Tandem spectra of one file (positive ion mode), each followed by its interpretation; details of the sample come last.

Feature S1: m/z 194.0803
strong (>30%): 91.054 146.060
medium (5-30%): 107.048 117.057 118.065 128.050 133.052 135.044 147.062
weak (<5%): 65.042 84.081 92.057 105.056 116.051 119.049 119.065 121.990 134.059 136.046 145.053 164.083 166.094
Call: Composition C10H12NO3+; not identified further. Observed at 2.6 min.
Peak assignments: 146.060 C9H8NO+ (CH4O2 lost); 135.044 C8H7O2+ (C2H5NO lost); 128.050 C9H6N+ (CH6O3 lost); 119.049 C8H7O+ (C2H5NO2 lost); 118.065 C8H8N+ (C2H4O3 lost); 107.048 C7H7O+ (C3H5NO2 lost); 91.054 C7H7+

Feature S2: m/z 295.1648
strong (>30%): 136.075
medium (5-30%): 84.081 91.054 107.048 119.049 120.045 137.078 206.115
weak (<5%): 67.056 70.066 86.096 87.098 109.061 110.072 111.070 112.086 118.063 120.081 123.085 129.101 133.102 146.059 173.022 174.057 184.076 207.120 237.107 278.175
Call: [M+H]+ of C15H22N2O4: H-Tyr-Leu-OH, CC(C)CC(NC(=O)C(N)Cc1ccc(O)cc1)C(=O)O, or an isomer much like it. Class: Carboxylic acids and derivatives. Observed at 2.6 min.
Peak assignments: 206.115 C12H16NO2+ (C3H7NO2 lost); 136.075 C8H10NO+; 120.081 C8H10N+; 120.045 C7H6NO+; 119.049 C8H7O+; 107.048 C7H7O+; 91.054 C7H7+; 86.096 C5H12N+; 84.081 C5H10N+
Candidates for C15H22N2O4 [M+H]+, with the chance of each: 0.39 H-Tyr-Leu-OH, CC(C)CC(NC(=O)C(N)Cc1ccc(O)cc1)C(=O)O; 0.09 H-Tyr-Ile-OH, CCC(C)C(NC(=O)C(N)Cc1ccc(O)cc1)C(=O)O; 0.52 something else

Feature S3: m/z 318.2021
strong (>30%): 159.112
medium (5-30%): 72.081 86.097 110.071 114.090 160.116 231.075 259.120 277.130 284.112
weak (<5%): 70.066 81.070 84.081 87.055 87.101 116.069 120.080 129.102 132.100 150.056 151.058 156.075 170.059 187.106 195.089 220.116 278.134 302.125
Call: Likely formula C14H27N3O5 ([M+H]+, ion C14H28N3O5+). Observed at 2.7 min.
Peak assignments: 159.112 C7H15N2O2+; 114.090 C6H12NO+; 110.071 C5H8N3+; 86.097 C5H12N+; 72.081 C4H10N+
Candidates for C14H27N3O5 [M+H]+, with the chance of each: 0.08 Ser-Val-Leu, CC(C)CC(NC(=O)C(NC(=O)C(N)CO)C(C)C)C(=O)O; 0.05 Ser-Val-Ile, CCC(C)C(NC(=O)C(NC(=O)C(N)CO)C(C)C)C(=O)O; 0.03 Ser-Leu-Val, CC(C)CC(NC(=O)C(N)CO)C(=O)NC(C(=O)O)C(C)C; 0.84 something else

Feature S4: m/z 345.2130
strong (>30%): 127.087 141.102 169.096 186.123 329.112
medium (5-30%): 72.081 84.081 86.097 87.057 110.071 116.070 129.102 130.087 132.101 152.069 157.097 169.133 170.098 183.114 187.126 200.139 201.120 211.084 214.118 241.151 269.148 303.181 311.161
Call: Likely formula C15H28N4O5 ([M+H]+, ion C15H29N4O5+). Observed at 2.7 min.
Peak assignments: 269.148 C13H21N2O4+ (C2H8N2O lost); 241.151 C7H21N4O5+; 214.118 C9H16N3O3+; 200.139 C9H18N3O2+; 186.123 C8H16N3O2+; 183.114 C9H15N2O2+; 169.133 C9H17N2O+; 169.096 C8H13N2O2+; 157.097 C7H13N2O2+; 141.102 C7H13N2O+; 132.101 C6H14NO2+; 130.087 C6H12NO2+; 129.102 C6H13N2O+; 127.087 C6H11N2O+; 116.070 C5H10NO2+; 110.071 C5H8N3+; 86.097 C5H12N+; 84.081 C5H10N+; 72.081 C4H10N+
Candidates for C15H28N4O5 [M+H]+, with the chance of each: 0.19 Asn-Val-Leu, CC(C)CC(NC(=O)C(NC(=O)C(N)CC(N)=O)C(C)C)C(=O)O; 0.05 Asn-Val-Ile, CCC(C)C(NC(=O)C(NC(=O)C(N)CC(N)=O)C(C)C)C(=O)O; 0.76 something else

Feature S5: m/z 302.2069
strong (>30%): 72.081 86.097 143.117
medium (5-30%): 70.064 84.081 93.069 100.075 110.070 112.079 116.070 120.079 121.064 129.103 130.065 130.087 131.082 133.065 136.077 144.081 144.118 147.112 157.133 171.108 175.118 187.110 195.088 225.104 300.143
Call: Likely formula C14H27N3O4 ([M+H]+, ion C14H28N3O4+). Observed at 2.8 min.
Peak assignments: 157.133 C8H17N2O+; 147.112 C6H15N2O2+; 144.081 C10H10N+; 143.117 C7H15N2O+; 136.077 C8H10NO+; 133.065 C9H9O+; 131.082 C5H11N2O2+; 130.087 C6H12NO2+; 130.065 C9H8N+; 129.103 C6H13N2O+; 121.064 C8H9O+; 116.070 C5H10NO2+; 110.070 C5H8N3+; 100.075 C5H10NO+; 93.069 C7H9+; 86.097 C5H12N+; 84.081 C5H10N+; 72.081 C4H10N+; 70.064 C4H8N+
Candidates for C14H27N3O4 [M+H]+, with the chance of each: 0.18 Ala-Val-Leu, CC(C)CC(NC(=O)C(NC(=O)C(C)N)C(C)C)C(=O)O; 0.11 Ala-Val-Ile, CCC(C)C(NC(=O)C(NC(=O)C(C)N)C(C)C)C(=O)O; 0.71 something else

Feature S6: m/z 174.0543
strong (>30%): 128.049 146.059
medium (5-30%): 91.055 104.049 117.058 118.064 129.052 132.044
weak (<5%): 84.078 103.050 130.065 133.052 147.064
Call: Composition C10H8NO2+; not identified further. Class: Indoles and derivatives. Observed at 2.8 min.
Peak assignments: 146.059 C9H8NO+ (CO lost); 132.044 C8H6NO+ (C2H2O lost); 130.065 C9H8N+ (CO2 lost); 128.049 C9H6N+ (CH2O2 lost); 118.064 C8H8N+ (C2O2 lost); 104.049 C7H6N+ (C3H2O2 lost); 91.055 C7H7+ (C3HNO2 lost)
Candidates for C10H9NO3 [M+H-H2O]+, with the chance of each: 0.30 (2-oxo-2,3-dihydro-1H-indol-3-yl)acetic acid, O=C(O)CC1C(O)=Nc2ccccc21; 0.70 something else

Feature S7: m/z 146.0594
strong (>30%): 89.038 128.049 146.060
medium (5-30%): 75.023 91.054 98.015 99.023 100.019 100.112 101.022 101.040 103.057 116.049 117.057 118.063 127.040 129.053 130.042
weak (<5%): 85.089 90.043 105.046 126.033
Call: Composition C9H8NO+; not identified further. May be an in-source fragment of S6. Observed at 2.9 min.
Peak assignments: 146.060 C9H8NO+ precursor; 128.049 C9H6N+ (H2O lost); 116.049 C8H6N+ (CH2O lost); 101.040 C8H5+ (CH3NO lost); 91.054 C7H7+ (C2HNO lost); 89.038 C7H5+ (C2H3NO lost)

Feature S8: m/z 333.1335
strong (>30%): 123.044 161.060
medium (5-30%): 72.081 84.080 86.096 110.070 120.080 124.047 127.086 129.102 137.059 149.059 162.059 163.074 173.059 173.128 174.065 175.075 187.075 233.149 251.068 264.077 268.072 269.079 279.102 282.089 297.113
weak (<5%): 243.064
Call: Likely formula C18H20O6 ([M+H]+, ion C18H21O6+). Observed at 2.9 min.
Peak assignments: 297.113 C18H17O4+ (2 H2O lost); 279.102 C18H15O3+ (3 H2O lost); 269.079 C16H13O4+ (C2H8O2 lost); 251.068 C16H11O3+ (C2H10O3 lost); 243.064 C14H11O4+ (C4H10O2 lost); 187.075 C12H11O2+; 175.075 C11H11O2+; 173.059 C11H9O2+; 161.060 C10H9O2+; 149.059 C9H9O2+; 137.059 C8H9O2+; 123.044 C7H7O2+

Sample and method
Source: Mus musculus
MS platform: maXis
Preparation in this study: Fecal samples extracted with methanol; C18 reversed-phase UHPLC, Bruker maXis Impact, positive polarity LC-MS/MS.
Run details: extract: methanol; material: feces; method: C18 RP-UHPLC, positive mode, maXis Impact
Title: SEED Mouse Fecal
Repository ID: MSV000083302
